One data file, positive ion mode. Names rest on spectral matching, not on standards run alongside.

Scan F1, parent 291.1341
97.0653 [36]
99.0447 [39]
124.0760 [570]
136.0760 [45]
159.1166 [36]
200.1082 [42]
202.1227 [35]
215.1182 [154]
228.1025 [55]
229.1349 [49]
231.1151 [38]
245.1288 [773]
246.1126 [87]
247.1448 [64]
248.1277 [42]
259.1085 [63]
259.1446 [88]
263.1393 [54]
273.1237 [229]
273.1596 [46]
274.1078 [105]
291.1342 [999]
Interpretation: Composition C15H19N2O4+; not identified further. Retention time: 3.9 min.
Fragment ions: 97.0653 = C6H9O+ | 99.0447 = C5H7O2+ | 124.0760 = C7H10NO+ | 136.0760 = C8H10NO+ | 159.1166 = C12H15+ | 200.1082 = C13H14NO+ (loss of C2H5NO3) | 202.1227 = C13H16NO+ (loss of C2H3NO3) | 215.1182 = C13H15N2O+ (loss of C2H4O3) | 228.1025 = C14H14NO2+ (loss of CH5NO2) | 229.1349 = C14H17N2O+ (loss of CH2O3) | 245.1288 = C14H17N2O2+ (loss of CH2O2) | 246.1126 = C14H16NO3+ (loss of CH3NO) | 247.1448 = C14H19N2O2+ (loss of CO2) | 259.1085 = C14H15N2O3+ (loss of CH4O) | 263.1393 = C14H19N2O3+ (loss of CO) | 273.1237 = C15H17N2O3+ (loss of H2O) | 274.1078 = C15H16NO4+ (loss of NH3) | 291.1342 = precursor

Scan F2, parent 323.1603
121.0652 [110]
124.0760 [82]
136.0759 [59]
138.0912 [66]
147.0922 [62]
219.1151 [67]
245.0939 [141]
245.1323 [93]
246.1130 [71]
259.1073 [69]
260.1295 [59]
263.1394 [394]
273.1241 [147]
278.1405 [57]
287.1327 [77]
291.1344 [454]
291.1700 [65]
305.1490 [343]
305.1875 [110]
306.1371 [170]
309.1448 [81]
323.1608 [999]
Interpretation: Composition C16H23N2O5+; not identified further. Retention time: 3.9 min.
Fragment ions: 121.0652 = C8H9O+ | 124.0760 = C7H10NO+ | 136.0759 = C8H10NO+ | 138.0912 = C8H12NO+ | 147.0922 = C9H11N2+ | 245.0939 = C13H13N2O3+ (loss of C3H10O2) | 246.1130 = C14H16NO3+ (loss of C2H7NO2) | 260.1295 = C15H18NO3+ (loss of CH5NO2) | 263.1394 = C14H19N2O3+ (loss of C2H4O2) | 273.1241 = C15H17N2O3+ (loss of CH6O2) | 278.1405 = C15H20NO4+ (loss of CH3NO) | 291.1344 = C15H19N2O4+ (loss of CH4O) | 309.1448 = C15H21N2O5+ (loss of CH2) | 323.1608 = precursor

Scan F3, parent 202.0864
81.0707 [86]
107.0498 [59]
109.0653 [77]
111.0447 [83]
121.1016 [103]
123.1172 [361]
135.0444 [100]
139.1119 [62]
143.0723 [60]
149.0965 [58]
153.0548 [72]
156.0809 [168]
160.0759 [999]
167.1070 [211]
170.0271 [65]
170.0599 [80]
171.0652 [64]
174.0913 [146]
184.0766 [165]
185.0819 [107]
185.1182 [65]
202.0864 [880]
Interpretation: Composition C12H12NO2+; not identified further. Retention time: 4.0 min.
Fragment ions: 81.0707 = C6H9+ | 107.0498 = C7H7O+ (loss of C5H5NO) | 109.0653 = C7H9O+ (loss of C5H3NO) | 111.0447 = C6H7O2+ (loss of C6H5N) | 135.0444 = C8H7O2+ (loss of C4H5N) | 156.0809 = C11H10N+ (loss of CH2O2) | 160.0759 = C10H10NO+ (loss of C2H2O) | 170.0599 = C11H8NO+ (loss of CH4O) | 174.0913 = C11H12NO+ (loss of CO) | 184.0766 = C12H10NO+ (loss of H2O) | 202.0864 = precursor

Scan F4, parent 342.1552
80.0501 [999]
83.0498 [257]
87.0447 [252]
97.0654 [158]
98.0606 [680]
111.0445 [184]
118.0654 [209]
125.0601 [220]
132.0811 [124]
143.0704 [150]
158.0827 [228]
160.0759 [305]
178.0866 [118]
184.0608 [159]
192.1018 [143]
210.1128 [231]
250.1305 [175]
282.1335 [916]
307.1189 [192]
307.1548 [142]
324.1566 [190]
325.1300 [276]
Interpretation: Composition C16H24NO7+; not identified further. Retention time: 4.0 min.
Fragment ions: 80.0501 = C5H6N+ | 83.0498 = C5H7O+ | 87.0447 = C4H7O2+ | 97.0654 = C6H9O+ | 98.0606 = C5H8NO+ | 111.0445 = C6H7O2+ | 118.0654 = C8H8N+ | 125.0601 = C7H9O2+ | 132.0811 = C9H10N+ | 143.0704 = C7H11O3+ | 158.0827 = C7H12NO3+ | 160.0759 = C10H10NO+ | 178.0866 = C10H12NO2+ | 184.0608 = C8H10NO4+ | 192.1018 = C11H14NO2+ | 210.1128 = C11H16NO3+ | 307.1189 = C16H19O6+ (loss of H2O + NH3) | 325.1300 = C16H21O7+ (loss of NH3)

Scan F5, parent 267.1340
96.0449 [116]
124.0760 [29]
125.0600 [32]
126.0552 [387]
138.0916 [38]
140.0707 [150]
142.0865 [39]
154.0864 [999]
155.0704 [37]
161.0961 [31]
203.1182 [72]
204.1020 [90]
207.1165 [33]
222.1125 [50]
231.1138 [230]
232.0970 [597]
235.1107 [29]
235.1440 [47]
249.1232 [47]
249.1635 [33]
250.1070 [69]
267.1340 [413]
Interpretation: Composition C13H19N2O4+; not identified further. Retention time: 4.1 min.
Fragment ions: 96.0449 = C5H6NO+ | 126.0552 = C6H8NO2+ | 140.0707 = C7H10NO2+ | 154.0864 = C8H12NO2+ | 203.1182 = C12H15N2O+ (loss of CH2O2 + H2O) | 204.1020 = C12H14NO2+ (loss of CH5NO2) | 222.1125 = C12H16NO3+ (loss of CH3NO) | 231.1138 = C13H15N2O2+ (loss of 2 H2O) | 232.0970 = C13H14NO3+ (loss of H2O + NH3) | 267.1340 = precursor

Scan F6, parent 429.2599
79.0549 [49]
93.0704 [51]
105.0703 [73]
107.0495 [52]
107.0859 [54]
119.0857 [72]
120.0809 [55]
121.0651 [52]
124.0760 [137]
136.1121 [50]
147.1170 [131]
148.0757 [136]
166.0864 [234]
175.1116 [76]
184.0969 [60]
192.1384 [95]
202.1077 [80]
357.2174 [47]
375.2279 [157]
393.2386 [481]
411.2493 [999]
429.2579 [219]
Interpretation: C21H37N2O7+; most likely C21H36N2O7 as [M+H]+. No structure assigned. Retention time: 4.1 min.
Fragment ions: 79.0549 = C6H7+ | 93.0704 = C7H9+ | 105.0703 = C8H9+ | 107.0495 = C7H7O+ | 107.0859 = C8H11+ | 119.0857 = C9H11+ | 120.0809 = C8H10N+ | 121.0651 = C8H9O+ | 124.0760 = C7H10NO+ | 136.1121 = C9H14N+ | 147.1170 = C11H15+ | 148.0757 = C9H10NO+ | 166.0864 = C9H12NO2+ | 175.1116 = C12H15O+ | 184.0969 = C9H14NO3+ | 192.1384 = C12H18NO+ | 202.1077 = C9H16NO4+ | 357.2174 = C21H29N2O3+ (loss of H8O4) | 393.2386 = C21H33N2O5+ (loss of 2 H2O) | 411.2493 = C21H35N2O6+ (loss of H2O) | 429.2579 = precursor

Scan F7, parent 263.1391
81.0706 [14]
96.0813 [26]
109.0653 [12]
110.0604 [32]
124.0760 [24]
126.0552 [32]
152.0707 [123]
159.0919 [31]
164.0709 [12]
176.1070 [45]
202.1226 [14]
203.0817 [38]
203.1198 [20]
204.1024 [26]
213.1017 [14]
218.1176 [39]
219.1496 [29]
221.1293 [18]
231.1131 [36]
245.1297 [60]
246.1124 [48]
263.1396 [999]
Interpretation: Composition C14H19N2O3+; not identified further. Retention time: 4.1 min.
Fragment ions: 81.0706 = C6H9+ | 96.0813 = C6H10N+ | 109.0653 = C7H9O+ | 110.0604 = C6H8NO+ | 124.0760 = C7H10NO+ | 126.0552 = C6H8NO2+ | 152.0707 = C8H10NO2+ | 159.0919 = C10H11N2+ | 164.0709 = C9H10NO2+ (loss of C5H9NO) | 176.1070 = C11H14NO+ (loss of C3H5NO2) | 202.1226 = C13H16NO+ (loss of CH3NO2) | 203.0817 = C11H11N2O2+ (loss of C3H8O) | 204.1024 = C12H14NO2+ (loss of C2H5NO) | 218.1176 = C13H16NO2+ (loss of CH3NO) | 219.1496 = C13H19N2O+ (loss of CO2) | 221.1293 = C12H17N2O2+ (loss of C2H2O) | 231.1131 = C13H15N2O2+ (loss of CH4O) | 245.1297 = C14H17N2O2+ (loss of H2O) | 263.1396 = precursor

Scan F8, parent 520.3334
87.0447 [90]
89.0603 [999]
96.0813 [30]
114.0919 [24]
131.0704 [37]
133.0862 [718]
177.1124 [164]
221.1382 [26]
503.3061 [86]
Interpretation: [M+NH4]+ of undecaethylene glycol (C22H46O12); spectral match. OCCOCCOCCOCCOCCOCCOCCOCCOCCOCCOCCO Stereochemistry is not determined. Compound class: Organic oxygen compounds > Organooxygen compounds. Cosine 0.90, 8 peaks. Retention time: 4.2 min.
Fragment ions: 87.0447 = C4H7O2+ | 89.0603 = C4H9O2+ (*CCOCCO) | 131.0704 = C6H11O3+ | 177.1124 = C8H17O4+ (*CCOCCOCCOCCO) | 221.1382 = C10H21O5+ (*CCOCCOCCOCCOCCO)

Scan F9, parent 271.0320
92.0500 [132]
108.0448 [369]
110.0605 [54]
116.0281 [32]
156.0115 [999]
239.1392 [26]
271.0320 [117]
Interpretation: C9H10N4O2S2, seen as [M+H]+. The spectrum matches sulfamethizole, Cc1nnc(NS(=O)(=O)c2ccc(N)cc2)s1 (MSI level 2). Isomers are not excluded. Class: Benzene and substituted derivatives. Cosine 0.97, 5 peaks. Retention time: 4.2 min.
Fragment ions: 92.0500 = C6H6N+ (*c1ccc(N)cc1) | 108.0448 = C6H6NO+ | 110.0605 = C6H8NO+ | 116.0281 = C3H6N3S+ | 156.0115 = C6H6NO2S+ (*S(=O)(=O)c1ccc(N)cc1) | 271.0320 = precursor

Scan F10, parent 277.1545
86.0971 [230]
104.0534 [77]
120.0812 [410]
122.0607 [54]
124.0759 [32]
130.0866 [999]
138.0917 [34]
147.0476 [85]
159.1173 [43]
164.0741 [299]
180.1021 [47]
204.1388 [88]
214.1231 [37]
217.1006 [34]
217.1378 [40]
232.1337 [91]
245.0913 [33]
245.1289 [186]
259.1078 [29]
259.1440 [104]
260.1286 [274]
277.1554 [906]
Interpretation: Tentative composition C15H21N2O3+. Retention time: 4.2 min.
Fragment ions: 86.0971 = C5H12N+ | 120.0812 = C8H10N+ | 122.0607 = C7H8NO+ | 130.0866 = C6H12NO2+ | 159.1173 = C12H15+ | 180.1021 = C10H14NO2+ (loss of C5H7NO) | 204.1388 = C13H18NO+ (loss of C2H3NO2) | 232.1337 = C14H18NO2+ (loss of CH3NO) | 245.1289 = C14H17N2O2+ (loss of CH4O) | 260.1286 = C15H18NO3+ (loss of NH3) | 277.1554 = precursor

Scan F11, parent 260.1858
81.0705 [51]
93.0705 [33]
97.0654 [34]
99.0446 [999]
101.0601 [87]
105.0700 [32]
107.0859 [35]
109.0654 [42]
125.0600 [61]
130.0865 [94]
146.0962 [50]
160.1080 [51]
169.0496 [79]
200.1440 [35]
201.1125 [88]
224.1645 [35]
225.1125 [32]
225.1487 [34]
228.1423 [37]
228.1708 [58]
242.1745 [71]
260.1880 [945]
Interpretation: Composition C13H26NO4+; not identified further. Retention time: 4.3 min.
Fragment ions: 81.0705 = C6H9+ | 99.0446 = C5H7O2+ | 101.0601 = C5H9O2+ | 109.0654 = C7H9O+ | 125.0600 = C7H9O2+ | 130.0865 = C6H12NO2+ | 146.0962 = C10H12N+ | 201.1125 = C10H17O4+ (loss of C3H9N) | 260.1880 = precursor

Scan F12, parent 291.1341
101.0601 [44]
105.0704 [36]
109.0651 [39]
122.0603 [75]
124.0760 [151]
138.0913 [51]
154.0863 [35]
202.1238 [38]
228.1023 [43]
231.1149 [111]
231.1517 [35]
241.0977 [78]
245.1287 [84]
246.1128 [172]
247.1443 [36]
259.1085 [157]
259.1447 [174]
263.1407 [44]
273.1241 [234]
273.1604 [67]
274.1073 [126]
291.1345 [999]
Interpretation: Composition C15H19N2O4+; not identified further. Retention time: 4.3 min.
Fragment ions: 101.0601 = C5H9O2+ | 105.0704 = C8H9+ | 109.0651 = C7H9O+ | 122.0603 = C7H8NO+ | 124.0760 = C7H10NO+ | 138.0913 = C8H12NO+ | 154.0863 = C8H12NO2+ | 202.1238 = C13H16NO+ (loss of C2H3NO3) | 228.1023 = C14H14NO2+ (loss of CH5NO2) | 241.0977 = C14H13N2O2+ (loss of CH6O2) | 245.1287 = C14H17N2O2+ (loss of CH2O2) | 246.1128 = C14H16NO3+ (loss of CH3NO) | 247.1443 = C14H19N2O2+ (loss of CO2) | 259.1085 = C14H15N2O3+ (loss of CH4O) | 263.1407 = C14H19N2O3+ (loss of CO) | 273.1241 = C15H17N2O3+ (loss of H2O) | 291.1345 = precursor

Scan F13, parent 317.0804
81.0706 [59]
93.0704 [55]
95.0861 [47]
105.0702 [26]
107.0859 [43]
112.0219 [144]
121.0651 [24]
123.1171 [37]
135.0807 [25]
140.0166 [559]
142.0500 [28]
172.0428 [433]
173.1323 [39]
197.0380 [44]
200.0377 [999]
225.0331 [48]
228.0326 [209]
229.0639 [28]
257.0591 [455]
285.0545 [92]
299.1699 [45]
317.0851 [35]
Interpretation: C12H17N2O6S+; most likely C12H16N2O6S as [M+H]+. No structure assigned. Likely class: Carboxylic acids and derivatives. Retention time: 4.4 min.
Fragment ions: 81.0706 = C6H9+ | 93.0704 = C7H9+ | 95.0861 = C7H11+ | 107.0859 = C8H11+ | 112.0219 = C5H6NS+ | 140.0166 = C6H6NOS+ | 172.0428 = C7H10NO2S+ | 197.0380 = C8H9N2O2S+ | 200.0377 = C8H10NO3S+ | 225.0331 = C9H9N2O3S+ (loss of C3H8O3) | 228.0326 = C9H10NO4S+ (loss of C3H7NO2) | 257.0591 = C10H13N2O4S+ (loss of C2H4O2) | 285.0545 = C11H13N2O5S+ (loss of CH4O) | 317.0851 = precursor

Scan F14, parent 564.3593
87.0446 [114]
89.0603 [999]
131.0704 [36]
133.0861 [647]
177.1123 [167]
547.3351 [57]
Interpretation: C24H50O13, seen as [M+NH4]+. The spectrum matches dodecaethylene glycol, O(CCOCCO)CCOCCOCCOCCOCCOCCOCCOCCOCCOCCO (MSI level 2). Compound class: Organic oxygen compounds / Organooxygen compounds. Retention time: 4.4 min.
Fragment ions: 87.0446 = C4H7O2+ | 89.0603 = C4H9O2+ (*CCOCCO) | 131.0704 = C6H11O3+ | 177.1123 = C8H17O4+ (*CCOCCOCCOCCO) | 547.3351 = C24H51O13+ (loss of NH3)

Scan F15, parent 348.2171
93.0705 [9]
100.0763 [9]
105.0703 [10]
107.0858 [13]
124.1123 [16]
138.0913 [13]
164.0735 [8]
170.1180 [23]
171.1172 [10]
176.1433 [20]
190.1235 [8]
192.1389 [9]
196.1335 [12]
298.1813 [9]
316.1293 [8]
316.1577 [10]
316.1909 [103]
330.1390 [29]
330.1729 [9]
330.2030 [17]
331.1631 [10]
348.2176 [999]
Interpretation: Composition C20H30NO4+; not identified further. Retention time: 4.5 min.
Fragment ions: 93.0705 = C7H9+ | 100.0763 = C5H10NO+ | 105.0703 = C8H9+ | 107.0858 = C8H11+ | 124.1123 = C8H14N+ | 138.0913 = C8H12NO+ | 170.1180 = C9H16NO2+ | 171.1172 = C13H15+ | 176.1433 = C12H18N+ | 190.1235 = C12H16NO+ | 192.1389 = C12H18NO+ | 196.1335 = C11H18NO2+ | 298.1813 = C19H24NO2+ (loss of CH6O2) | 316.1909 = C19H26NO3+ (loss of CH4O) | 348.2176 = precursor

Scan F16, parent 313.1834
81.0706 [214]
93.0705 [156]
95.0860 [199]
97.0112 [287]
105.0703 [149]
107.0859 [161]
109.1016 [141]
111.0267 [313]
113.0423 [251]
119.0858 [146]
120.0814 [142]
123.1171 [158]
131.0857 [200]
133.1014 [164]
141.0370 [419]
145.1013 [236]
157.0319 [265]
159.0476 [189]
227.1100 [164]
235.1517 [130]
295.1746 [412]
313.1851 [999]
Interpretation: Formula only (level 4): ion C17H29O3S+; adduct uncertain. Retention time: 4.5 min.
Fragment ions: 81.0706 = C6H9+ | 93.0705 = C7H9+ | 95.0860 = C7H11+ | 97.0112 = C5H5S+ | 105.0703 = C8H9+ | 107.0859 = C8H11+ | 109.1016 = C8H13+ | 111.0267 = C6H7S+ | 113.0423 = C6H9S+ | 119.0858 = C9H11+ | 123.1171 = C9H15+ | 131.0857 = C10H11+ | 141.0370 = C7H9OS+ | 157.0319 = C7H9O2S+ | 159.0476 = C7H11O2S+ | 227.1100 = C12H19O2S+ (loss of C5H10O) | 235.1517 = C15H23S+ (loss of C2H6O3) | 295.1746 = C17H27O2S+ (loss of H2O) | 313.1851 = precursor

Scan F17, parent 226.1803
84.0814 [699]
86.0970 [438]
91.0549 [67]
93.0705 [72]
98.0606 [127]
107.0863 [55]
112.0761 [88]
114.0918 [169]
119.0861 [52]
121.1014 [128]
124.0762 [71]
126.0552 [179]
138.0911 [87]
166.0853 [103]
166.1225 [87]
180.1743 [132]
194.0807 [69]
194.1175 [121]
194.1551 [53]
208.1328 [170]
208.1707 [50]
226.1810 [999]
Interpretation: Composition C13H24NO2+; not identified further. Retention time: 4.5 min.
Fragment ions: 84.0814 = C5H10N+ | 86.0970 = C5H12N+ | 91.0549 = C7H7+ | 93.0705 = C7H9+ | 98.0606 = C5H8NO+ | 107.0863 = C8H11+ | 112.0761 = C6H10NO+ | 114.0918 = C6H12NO+ | 119.0861 = C9H11+ | 121.1014 = C9H13+ | 124.0762 = C7H10NO+ | 126.0552 = C6H8NO2+ | 138.0911 = C8H12NO+ (loss of C5H12O) | 166.1225 = C10H16NO+ (loss of C3H8O) | 194.1551 = C12H20NO+ (loss of CH4O) | 208.1707 = C13H22NO+ (loss of H2O) | 226.1810 = precursor

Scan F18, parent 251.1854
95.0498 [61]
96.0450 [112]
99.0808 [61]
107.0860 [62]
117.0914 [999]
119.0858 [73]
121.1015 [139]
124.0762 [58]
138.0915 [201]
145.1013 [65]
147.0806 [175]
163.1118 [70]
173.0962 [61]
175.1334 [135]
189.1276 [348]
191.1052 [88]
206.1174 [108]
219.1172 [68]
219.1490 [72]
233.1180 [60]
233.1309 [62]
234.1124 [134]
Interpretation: C12H27O5+; most likely C12H26O5 as [M+H]+. No structure assigned. Likely class: Organooxygen compounds. Retention time: 4.5 min.
Fragment ions: 95.0498 = C6H7O+ | 99.0808 = C6H11O+ | 107.0860 = C8H11+ | 117.0914 = C6H13O2+ | 119.0858 = C9H11+ | 121.1015 = C9H13+ | 163.1118 = C11H15O+ (loss of CH12O4) | 175.1334 = C9H19O3+ (loss of C3H8O2)

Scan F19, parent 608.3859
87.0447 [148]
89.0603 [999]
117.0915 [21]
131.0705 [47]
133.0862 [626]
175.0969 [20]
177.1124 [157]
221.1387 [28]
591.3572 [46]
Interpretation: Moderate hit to HO-PEG13-OH, OCCOCCOCCOCCOCCOCCOCCOCCOCCOCCOCCOCCOCCO; C26H54O14 as [M+NH4]+. The formula is firmer than the structure. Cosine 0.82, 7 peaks. Retention time: 4.5 min.
Fragment ions: 87.0447 = C4H7O2+ | 89.0603 = C4H9O2+ | 117.0915 = C6H13O2+ | 177.1124 = C8H17O4+ | 221.1387 = C10H21O5+

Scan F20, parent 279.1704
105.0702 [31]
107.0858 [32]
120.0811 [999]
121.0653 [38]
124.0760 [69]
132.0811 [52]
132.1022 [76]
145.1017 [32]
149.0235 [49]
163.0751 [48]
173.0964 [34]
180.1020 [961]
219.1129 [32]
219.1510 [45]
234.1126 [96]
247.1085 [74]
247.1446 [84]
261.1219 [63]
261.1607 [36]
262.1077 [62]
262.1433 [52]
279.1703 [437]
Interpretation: C15H23N2O3+; most likely C15H22N2O3 as [M+H]+. No structure assigned. Likely class: Carboxylic acids and derivatives. Retention time: 4.6 min.
Fragment ions: 120.0811 = C8H10N+ | 124.0760 = C7H10NO+ | 132.0811 = C9H10N+ | 132.1022 = C6H14NO2+ | 149.0235 = C8H5O3+ | 163.0751 = C10H11O2+ | 180.1020 = C10H14NO2+ (loss of C5H9NO) | 219.1510 = C13H19N2O+ (loss of C2H4O2) | 234.1126 = C13H16NO3+ (loss of C2H7N) | 247.1446 = C14H19N2O2+ (loss of CH4O) | 279.1703 = precursor

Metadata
Source given for the study: environmental samples
Acquired on: Q Exactive
Study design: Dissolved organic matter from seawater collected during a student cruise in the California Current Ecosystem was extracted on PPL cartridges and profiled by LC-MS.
Extract: solid-phase extraction, PPL cartridge
Material: seawater dissolved organic matter
Setting: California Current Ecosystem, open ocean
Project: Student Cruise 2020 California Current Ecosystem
Tags: DOM, Ocean, CCE
